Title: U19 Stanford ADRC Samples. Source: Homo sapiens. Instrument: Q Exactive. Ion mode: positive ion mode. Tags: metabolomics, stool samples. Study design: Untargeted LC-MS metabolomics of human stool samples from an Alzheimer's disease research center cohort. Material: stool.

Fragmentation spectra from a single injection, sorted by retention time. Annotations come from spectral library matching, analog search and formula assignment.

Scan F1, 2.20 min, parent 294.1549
70.065	6
86.097	100
93.070	9 <C7H9+>
109.065	6 <C7H9O+>
111.081	10 <C7H11O+>
116.071	10
121.065	9 <C8H9O+>
128.071	26
134.081	6
136.062	25
136.076	32
139.076	51 <C8H11O2+>
149.060	6 <C9H9O2+>
162.041	12
167.071	38 <C9H11O3+>
241.107	15 <C12H17O5+ loss of 2 H2O + NH3>
259.118	37 <C12H19O6+ loss of H2O + NH3>
277.105	6
Call: Ion formula C12H24NO7+; adduct and structure open.

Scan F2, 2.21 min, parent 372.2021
72.081	5 <C4H10N+>
84.081	5 <C5H10N+>
86.097	7 <C5H12N+>
97.029	5 <C5H5O2+>
100.076	18 <C5H10NO+>
121.101	27 <C9H13+>
123.081	7 <C8H11O+>
129.103	9
135.117	5 <C10H15+>
158.045	33 <C6H8NO4+>
176.056	35 <C6H10NO5+>
179.143	22 <C12H19O+>
194.066	16 <C6H12NO6+>
311.244	11
329.255	7
354.191	14 <C18H28NO6+ loss of H2O>
355.195	4
372.202	100 <precursor>
Call: Best ion formula, uncertain: C18H30NO7+.

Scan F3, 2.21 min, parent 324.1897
70.065	3 <C4H8N+>
71.050	3 <C4H7O+>
84.081	6 <C5H10N+>
86.097	4 <C5H12N+>
87.044	4 <C4H7O2+>
112.037	3 <C3H7NNaO2+>
120.081	3 <C8H10N+>
130.087	14 <C6H12NO2+>
140.068	10 <C5H11NNaO2+>
154.084	4 <C6H13NNaO2+>
164.068	3 <C7H11NNaO2+>
192.102	6 <C11H14NO2+>
211.106	15 <C8H16N2NaO3+>
225.121	51 <C9H18N2NaO3+ loss of C5H9NO>
226.124	4
255.134	6 <C12H19N2O4+ loss of C2H8NNa>
307.152	3
324.190	100 <precursor>
Call: Ion C14H27N3NaO4+, likely [M+Na]+ of C14H27N3O4; structure open.
Candidates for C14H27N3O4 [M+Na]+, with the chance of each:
Leu-Ala-Val, CC(C)CC(N)C(=O)NC(C)C(=O)NC(C(=O)O)C(C)C, p=8%
Ile-Ala-Val, CCC(C)C(N)C(=O)NC(C)C(=O)NC(C(=O)O)C(C)C, p=7%
Ala-Leu-Val, CC(C)CC(NC(=O)C(C)N)C(=O)NC(C(=O)O)C(C)C, p=6%
Ala-Ile-Val, CCC(C)C(NC(=O)C(C)N)C(=O)NC(C(=O)O)C(C)C, p=5%
other, p=74%

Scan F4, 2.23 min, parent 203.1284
73.011	8
79.054	6 <C6H7+>
81.070	15 <C6H9+>
83.086	8 <C6H11+>
95.086	19 <C7H11+>
99.026	8
105.070	8 <C8H9+ loss of C2H10O4>
107.086	4 <C8H11+ loss of C2H8O4>
109.065	12 <C7H9O+ loss of C3H10O3>
111.081	4 <C7H11O+ loss of C3H8O3>
123.081	82 <C8H11O+ loss of C2H8O3>
133.065	8 <C9H9O+ loss of CH10O3>
137.060	6 <C8H9O2+ loss of C2H10O2>
141.091	27 <C8H13O2+ loss of C2H6O2>
145.032	18
151.076	100 <C9H11O2+ loss of CH8O2>
169.086	22 <C9H13O3+ loss of CH6O>
187.097	11 <C9H15O4+ loss of CH4>
Call: Ion formula C10H19O4+; adduct and structure open.

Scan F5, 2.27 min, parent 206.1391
84.960	11
107.086	15 <C8H11+ loss of CH9NO4>
123.081	17 <C8H11O+ loss of CH9NO3>
124.084	17
125.096	17 <C8H13O+ loss of CH7NO3>
143.107	90 <C8H15O2+ loss of CH5NO2>
144.110	9
147.081	6
149.060	6
149.096	36
151.076	14
152.079	16
153.091	9 <C9H13O2+ loss of 2 H2O + NH3>
170.090	10
171.102	100 <C9H15O3+ loss of H2O + NH3>
172.105	12
188.100	10
206.139	7 <precursor>
Call: Ion C9H20NO4+, likely [M+NH4]+ of C9H16O4; structure open.

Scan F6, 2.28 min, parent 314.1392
58.066	3 <C3H8N+>
70.066	3 <C4H8N+>
72.081	4 <C4H10N+>
84.081	3 <C5H10N+>
86.097	7 <C5H12N+>
102.092	3 <C5H12NO+>
103.039	2 <C4H7O3+>
116.071	4 <C5H10NO2+>
149.060	20 <C9H9O2+>
151.076	4 <C9H11O2+>
166.087	3 <C9H12NO2+>
173.129	2
178.086	5 <C10H12NO2+>
297.112	2 <C18H17O4+ loss of NH3>
298.107	6
299.116	16 <C17H17NO4+•>
300.119	3
314.139	100 <precursor>
Call: Ion formula C18H20NO4+; adduct and structure open.

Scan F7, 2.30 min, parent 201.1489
71.049	64 <C4H7O+>
73.065	47 <C4H9O+>
81.070	24 <C6H9+>
93.070	46 <C7H9+>
95.049	19 <C6H7O+>
95.086	60 <C7H11+>
97.065	100 <C6H9O+>
99.044	24 <C5H7O2+>
99.081	72 <C6H11O+>
131.975	54
137.096	29 <C9H13O+ loss of C2H8O2>
159.969	22
165.091	21
167.070	23
183.102	30
183.138	55 <C11H19O2+ loss of H2O>
184.134	34
185.081	27
Call: The ion is best explained as C11H21O3+.

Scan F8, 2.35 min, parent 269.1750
81.070	23 <C6H9+>
93.070	24 <C7H9+>
95.086	22 <C7H11+>
107.086	23 <C8H11+>
133.101	25 <C10H13+>
135.081	31 <C9H11O+>
147.117	18 <C11H15+>
151.112	27
173.133	24 <C13H17+ loss of C2H8O4>
175.112	19 <C12H15O+ loss of C3H10O3>
179.107	30
191.143	27 <C13H19O+ loss of C2H6O3>
193.123	24
205.159	18 <C14H21O+ loss of CH2O2 + H2O>
215.143	26 <C15H19O+ loss of 3 H2O>
233.154	56 <C15H21O2+ loss of 2 H2O>
251.164	36 <C15H23O3+ loss of H2O>
269.175	100 <precursor>
Call: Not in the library, but it fragments like Verrucarol (CC1=CC2OC3CC(O)C(C)(C2(CO)CC1)C31CO1) offset by +2.0157 = +H2. (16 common, 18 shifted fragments) So [M+H]+ of C15H24O4. Treat the relationship as a lead only.

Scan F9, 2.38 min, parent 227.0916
55.018	6 <C3H3O+>
73.029	46 <C3H5O2+>
86.097	3
95.049	6 <C6H7O+>
99.044	2
123.044	14 <C7H7O2+>
123.081	3
140.047	50 <C7H8O3+•>
141.050	4
155.070	100 <C8H11O3+ loss of C3H4O2>
156.074	10
167.070	3
181.050	99 <C9H9O4+ loss of C2H6O>
181.086	5 <C10H13O3+ loss of CH2O2>
182.053	11
209.081	27 <C11H13O4+ loss of H2O>
210.085	4
227.091	22 <precursor>
Call: Ion C11H15O5+, likely [M+H]+ of C11H14O5; structure open. Class: Organooxygen compounds.
Candidates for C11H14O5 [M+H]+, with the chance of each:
COc1cc(C(=O)CCO)cc(OC)c1O, p=44%
COc1cc(C(=O)CCO)cc(CO)c1O, p=3%
other, p=53%

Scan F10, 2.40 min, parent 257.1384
57.034	8 <C3H5O+>
97.065	5 <C6H9O+>
99.044	6 <C5H7O2+>
105.070	15 <C8H9+>
114.092	5
133.065	67 <C9H9O+>
134.068	6
137.060	100 <C8H9O2+>
138.063	9
163.075	6 <C10H11O2+ loss of C3H10O3>
165.091	37 <C10H13O2+ loss of C3H8O3>
175.076	5 <C11H11O2+ loss of C2H10O3>
181.086	6 <C10H13O3+ loss of C3H8O2>
183.102	6 <C10H15O3+ loss of C3H6O2>
205.122	5
221.117	4 <C13H17O3+ loss of 2 H2O>
223.133	5
241.107	8 <C12H17O5+ loss of CH4>
Call: Ion C13H21O5+, likely [M+H]+ of C13H20O5; structure open.
Candidates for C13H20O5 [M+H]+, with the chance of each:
2-[4-(3-Hydroxypropyl)-2-methoxyphenoxy]-1,3-propanediol, COc1cc(CCCO)ccc1OC(CO)CO, p=18%
other, p=82%

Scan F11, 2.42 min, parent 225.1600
73.029	8 <C3H5O2+>
95.049	17 <C6H7O+>
95.086	8 <C7H11+>
99.044	18 <C5H7O2+>
107.086	9 <C8H11+>
109.065	8 <C7H9O+>
119.086	13 <C9H11+>
121.101	16 <C9H13+>
123.081	23 <C8H11O+>
140.047	10
149.096	21 <C10H13O+ loss of C2H8N2O>
155.070	21
161.133	9
181.050	19
207.138	16
207.149	47 <C12H19N2O+ loss of H2O>
208.153	8
225.160	100 <precursor>
Call: Best ion formula, uncertain: C12H21N2O2+.

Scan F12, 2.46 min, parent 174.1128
71.050	2
86.097	100 <C5H12N+ loss of C3H4O3>
87.100	7
95.086	6
97.065	3
109.101	2
111.081	2
119.086	3
128.107	27 <C7H14NO+ loss of CH2O2>
129.111	2
130.065	13
132.102	32 <C6H14NO2+ loss of C2H2O>
133.106	2
137.096	4
139.076	2
146.060	12
156.102	3 <C8H14NO2+ loss of H2O>
174.113	2 <precursor>
Call: [M+H]+ of N-acetyl-l-leucine (C8H15NO3); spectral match. CC(=O)NC(CC(C)C)C(=O)O Isomers are not excluded.

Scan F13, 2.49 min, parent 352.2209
72.081	30 <C4H10N+>
86.096	8 <C5H12N+>
87.055	6 <C3H7N2O+>
120.081	15 <C8H10N+>
121.065	10 <C8H9O+>
123.044	5 <C7H7O2+>
136.076	21 <C8H10NO+>
148.076	7 <C9H10NO+>
154.084	13 <C6H13NNaO2+>
159.113	100 <C7H15N2O2+>
160.116	9
166.087	23 <C9H12NO2+>
187.108	23 <C8H15N2O3+>
193.098	19 <C10H13N2O2+>
194.082	22
239.137	38 <C10H20N2NaO3+>
321.094	7
352.221	88 <precursor>
Call: Ion C16H31N3NaO4+, likely [M+Na]+ of C16H31N3O4; structure open.

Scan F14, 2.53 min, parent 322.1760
72.081	29 <C4H10N+>
84.081	13 <C5H10N+>
102.091	9 <C5H12NO+>
120.081	41 <C8H10N+>
122.060	13 <C7H8NO+>
124.076	31 <C7H10NO+>
129.102	100 <C6H13N2O+>
130.087	33 <C6H12NO2+>
136.076	46 <C8H10NO+>
142.050	15 <C6H8NO3+>
146.097	7 <C10H12N+>
150.055	26 <C8H8NO2+>
157.097	14 <C7H13N2O2+>
166.087	31 <C9H12NO2+>
178.087	9 <C10H12NO2+>
181.097	19 <C9H13N2O2+>
305.136	10
308.124	7
Call: Ion C16H24N3O4+, likely [M+H]+ of C16H23N3O4; structure open.

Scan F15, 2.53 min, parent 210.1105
71.049	7 <C4H7O+>
83.086	10 <C6H11+>
93.070	7 <C7H9+>
99.044	18 <C5H7O2+>
107.086	7 <C8H11+>
109.065	12 <C7H9O+>
123.044	8 <C7H7O2+ loss of C2H10NNaO>
123.081	8 <C8H11O+ loss of CH6NNaO2>
125.096	8 <C8H13O+ loss of CH4NNaO2>
133.102	13
135.081	8 <C9H11O+ loss of H6NNaO2>
149.060	20
151.112	11
153.091	31 <C9H13O2+ loss of H4NNaO>
165.091	12
193.086	21
193.123	8
210.110	100 <precursor>
Call: Ion formula C9H17NNaO3+; adduct and structure open. This ion alone may not settle the call.

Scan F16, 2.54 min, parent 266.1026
84.045	28 <C4H6NO+>
91.054	35 <C7H7+ benzyl/tropylium>
92.058	3
102.055	21 <C4H8NO2+>
130.050	100 <C5H8NO3+>
131.054	6
148.061	36 <C5H10NO4+ from *NC(CCC(=O)O)C(=O)O>
220.097	3 <C12H14NO3+ loss of CH2O2>
266.102	3 <precursor>
Call: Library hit: N-Phenylacetylglutamic acid; C13H15NO5; [M+H]+; C(=O)(Cc1ccccc1)NC(CCC(=O)O)C(=O)O. A positional isomer or stereoisomer could give the same spectrum.

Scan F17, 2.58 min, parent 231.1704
55.055	5 <C4H7+>
72.081	81 <C4H10N+>
81.070	5 <C6H9+>
86.097	100 <C5H12N+>
87.100	5
99.044	5 <C5H7O2+>
107.086	5 <C8H11+>
111.081	5 <C7H11O+>
133.101	8 <C10H13+ loss of CH10N2O3>
135.117	22 <C10H15+ loss of CH8N2O3>
151.112	5 <C10H15O+ loss of CH8N2O2>
153.091	6 <C9H13O2+ loss of C2H10N2O>
169.086	6
179.107	6
189.103	5
197.118	7
214.144	6 <C11H20NO3+ loss of NH3>
231.170	9 <precursor>
Call: Ion formula C11H23N2O3+; adduct and structure open.

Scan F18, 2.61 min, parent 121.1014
55.055	3
62.929	5
67.055	28 <C5H7+ loss of C4H6>
68.058	2
79.018	2
79.054	65 <C6H7+ loss of C3H6>
80.058	4
91.054	3 <C7H7+ loss of C2H6>
93.070	76 <C7H9+ loss of C2H4>
94.073	6
95.049	3
105.070	3
121.101	100 <precursor>
Call: Ion formula C9H13+; adduct and structure open.

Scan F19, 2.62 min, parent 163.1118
57.070	6 <C4H9+>
67.055	6 <C5H7+ loss of C6H8O>
79.054	27 <C6H7+ loss of C5H8O>
81.070	11 <C6H9+ loss of C5H6O>
91.054	11 <C7H7+ loss of C4H8O>
93.070	25 <C7H9+ loss of C4H6O>
105.034	11 <C7H5O+ loss of C4H10>
105.070	8 <C8H9+ loss of C3H6O>
107.049	7 <C7H7O+ loss of C4H8>
107.086	23 <C8H11+ loss of C3H4O>
119.086	40 <C9H11+ loss of C2H4O>
121.101	23 <C9H13+ loss of C2H2O>
135.081	6 <C9H11O+ loss of C2H4>
135.117	48 <C10H15+ loss of CO>
136.076	6
136.121	6
145.101	20 <C11H13+ loss of H2O>
163.112	100 <precursor>
Call: Ion formula C11H15O+; adduct and structure open.

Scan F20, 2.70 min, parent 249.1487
59.050	46 <C3H7O+>
81.070	29 <C6H9+>
83.086	28 <C6H11+>
93.070	31 <C7H9+>
95.086	31 <C7H11+>
97.065	28 <C6H9O+>
107.086	27 <C8H11+>
111.081	24 <C7H11O+>
119.086	100 <C9H11+>
121.101	32 <C9H13+>
123.081	26 <C8H11O+>
145.102	27 <C11H13+>
149.096	35 <C10H13O+>
157.050	30
167.107	28 <C10H15O2+ loss of C5H6O>
203.143	26 <C14H19O+ loss of CH2O2>
213.112	49
231.138	33 <C15H19O2+ loss of H2O>
Call: Ion C15H21O3+, likely [M+H]+ of C15H20O3; structure open.

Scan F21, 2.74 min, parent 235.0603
189.055	58 <C11H9O3+ loss of CH2O2>
190.058	7
217.050	100 <C12H9O4+ loss of H2O>
217.107	2
218.053	14
235.060	4 <precursor>
Call: Ion C12H11O5+, likely [M+H]+ of C12H10O5; structure open.
Candidates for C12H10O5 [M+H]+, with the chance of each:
Cc1cc(=O)c2c(CC(=O)O)cc(O)cc2o1, p=12%
Anhydrobrazilic Acid, COc1ccc2c(=O)c(CC(=O)O)coc2c1, p=8%
6-acetyl-5,7-dihydroxy-2-methylchromen-4-one, CC(=O)c1c(O)cc2oc(C)cc(=O)c2c1O, p=4%
other, p=76%

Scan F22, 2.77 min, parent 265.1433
59.050	15 <C3H7O+>
83.049	17 <C5H7O+>
85.065	59 <C5H9O+>
93.070	49 <C7H9+>
99.044	100 <C5H7O2+>
101.060	17 <C5H9O2+>
109.065	26 <C7H9O+>
119.086	17 <C9H11+>
120.081	38
121.101	53 <C9H13+>
123.081	18 <C8H11O+>
135.081	15 <C9H11O+>
165.055	48 <C9H9O3+>
187.112	15 <C13H15O+ loss of C2H6O3>
205.122	26 <C13H17O2+ loss of C2H4O2>
235.108	17
247.133	15 <C15H19O3+ loss of H2O>
265.142	78 <precursor>
Call: Formula only (level 4): ion C15H21O4+; adduct uncertain.

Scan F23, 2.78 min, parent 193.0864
58.066	37
105.070	44 <C8H9+ loss of C3H4O3>
107.086	23 <C8H11+ loss of C3H2O3>
107.960	48
119.086	19 <C9H11+ loss of C2H2O3>
123.044	64 <C7H7O2+ loss of C4H6O>
128.020	26
133.065	54 <C9H9O+ loss of C2H4O2>
133.102	77
135.044	100 <C8H7O2+ loss of C3H6O>
135.081	26 <C9H11O+ loss of C2H2O2>
147.117	25
149.060	96 <C9H9O2+ loss of C2H4O>
151.950	25
161.060	33 <C10H9O2+ loss of CH4O>
165.091	50 <C10H13O2+ loss of CO>
175.112	21
193.086	91 <precursor>
Call: Ion formula C11H13O3+; adduct and structure open.

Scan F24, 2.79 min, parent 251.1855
57.034	6 <C3H5O+>
59.050	100 <C3H7O+>
60.053	3
81.070	3
93.070	3
95.049	3
99.044	3
107.086	4
117.091	15 <C6H13O2+>
119.086	3
121.065	5 <C8H9O+>
123.081	5 <C8H11O+>
133.102	5 <C10H13+>
135.081	4
145.102	4
175.112	4
233.154	5
235.133	4
Call: Ion C12H27O5+, likely [M+H]+ of C12H26O5; structure open. Class: Organooxygen compounds.
Candidates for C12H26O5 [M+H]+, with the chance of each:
Tetrapropylene glycol, CC(O)COC(C)COC(C)COC(C)CO, p=48%
CC(O)COCC(C)OC(C)COCC(C)O, p=5%
1-[2-[2-(2-hydroxypropoxy)propoxy]propoxy]propan-2-ol, CC(O)COCC(C)OCC(C)OCC(C)O, p=4%
CC(O)COC(C)COCC(C)OCC(C)O, p=4%
other, p=39%

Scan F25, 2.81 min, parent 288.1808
60.045	61
81.070	44 <C6H9+>
86.097	80
93.070	45 <C7H9+>
95.086	41 <C7H11+>
109.065	41 <C7H9O+>
121.065	68 <C8H9O+>
123.081	48 <C8H11O+>
132.102	83
133.101	41 <C10H13+>
141.091	53 <C8H13O2+>
142.095	51
147.117	38 <C11H15+>
193.123	47 <C12H17O2+ loss of C2H9NO3>
217.123	93 <C14H17O2+ loss of H9NO3>
235.133	100 <C14H19O3+ loss of 2 H2O + NH3>
253.144	73 <C14H21O4+ loss of H2O + NH3>
267.054	41
Call: Ion formula C14H26NO5+; adduct and structure open.

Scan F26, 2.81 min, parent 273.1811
72.081	69 <C4H10N+>
81.070	8 <C6H9+>
86.060	56 <C4H8NO+>
86.097	83 <C5H12N+>
95.086	10 <C7H11+>
107.086	9 <C8H11+>
109.065	7 <C7H9O+>
114.092	100 <C6H12NO+>
118.086	12 <C5H12NO2+>
128.107	38 <C7H14NO+>
132.102	66 <C6H14NO2+>
135.081	8 <C9H11O+>
142.087	31 <C7H12NO2+>
153.091	8 <C9H13O2+>
221.117	10
239.128	17
251.077	8
257.139	8
Call: Ion C13H25N2O4+, likely [M+H]+ of C13H24N2O4; structure open.

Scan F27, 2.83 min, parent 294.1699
71.049	10 <C4H7O+>
84.081	41 <C5H10N+>
93.070	10 <C7H9+>
95.086	16 <C7H11+>
99.044	9 <C5H7O2+>
102.091	100 <C5H12NO+>
107.086	10 <C8H11+>
109.065	8 <C7H9O+>
121.102	10 <C9H13+>
123.081	10 <C8H11O+>
125.060	10 <C7H9O2+>
127.112	10 <C8H15O+>
139.051	9
149.060	17 <C9H9O2+>
193.086	13 <C11H13O3+>
195.102	12 <C11H15O3+ loss of C5H9NO>
209.117	26 <C12H17O3+ loss of C4H7NO>
294.170	63 <precursor>
Call: Ion formula C16H24NO4+; adduct and structure open.

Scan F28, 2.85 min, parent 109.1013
55.055	7 <C4H7+ loss of C4H6>
65.039	2
67.055	100 <C5H7+ loss of C3H6>
68.058	6
68.983	3
69.070	2
77.999	11
79.054	7 <C6H7+ loss of C2H6>
81.070	36 <C6H9+ loss of C2H4>
82.014	3
82.065	9
86.006	2
87.004	64
96.009	6
100.024	7
105.003	10
107.086	5
109.101	90 <precursor>
Call: Ion formula C8H13+; adduct and structure open.

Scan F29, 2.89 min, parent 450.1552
86.097	8 <C5H12N+>
95.049	5 <C6H7O+>
108.044	7 <C6H6NO+>
120.081	7 <C8H10N+>
133.065	5 <C9H9O+>
137.060	14 <C8H9O2+>
151.039	22 <C8H7O3+>
180.102	10 <C10H14NO2+>
224.071	14 <C14H10NO2+>
237.091	8 <C16H13O2+>
256.097	6 <C15H14NO3+>
259.096	5 <C15H15O4+>
265.086	13 <C17H13O3+>
282.113	8 <C17H16NO3+>
406.165	18 <C24H24NO5+ loss of CO2>
407.168	6
432.145	15 <C25H22NO6+ loss of H2O>
450.155	100 <precursor>
Call: Ion C25H24NO7+, likely [M+H]+ of C25H23NO7; structure open.
